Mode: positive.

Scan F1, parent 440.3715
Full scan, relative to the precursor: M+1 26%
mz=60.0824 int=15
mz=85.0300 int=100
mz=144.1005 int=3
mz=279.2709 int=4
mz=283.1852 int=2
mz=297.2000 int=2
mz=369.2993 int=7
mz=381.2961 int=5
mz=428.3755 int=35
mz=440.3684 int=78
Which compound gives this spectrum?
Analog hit: CAR 14:0 | [M]+ | delta +68.0626 | +C5H8. Ion formula C26H50NO4+. Treat the relationship as a lead only. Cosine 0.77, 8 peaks. It comes off at 2.5 min.
Peak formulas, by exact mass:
- 60.0824 = C3H10N+
- 85.0300 = C4H5O2+
- 279.2709 = C19H35O+

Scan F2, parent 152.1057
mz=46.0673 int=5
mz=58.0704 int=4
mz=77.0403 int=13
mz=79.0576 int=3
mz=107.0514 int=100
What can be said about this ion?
The ion is C9H14NO+. It comes off at 2.4 min.
Peak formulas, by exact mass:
- 77.0403 = C6H5+
- 107.0514 = C7H7O+

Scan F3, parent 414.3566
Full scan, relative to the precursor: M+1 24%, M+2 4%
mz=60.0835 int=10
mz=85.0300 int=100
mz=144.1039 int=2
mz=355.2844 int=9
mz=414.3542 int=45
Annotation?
[M+H]+ of CAR 17:0, C24H47NO4 (rule-based lipid annotation). Branching and the place of the chain on the backbone are not determined. It comes off at 2.5 min.
Peak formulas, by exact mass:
- 85.0300 = C4H5O2+
- 355.2844 = C21H39O4+

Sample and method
Organism: Haliotis discus hannai
Acquired on: ABI Sciex 5600 TripleTOF
This injection: material: hepatopancreas; acclimation: 30 °C for 62 days; method: positive ion mode, HILIC; treatment: 31 °C acute heat for 3 hours; chromatography: HILIC; Acquity UPLC BEH Amide (100 x 2.1mm, 1.7µm); heat exposure: group H exposure to 31°C for 3hours
Study: Metabolomics Adaptation of Juvenile Pacific Abalone Haliotis discus hannai to Heat Stress
Repository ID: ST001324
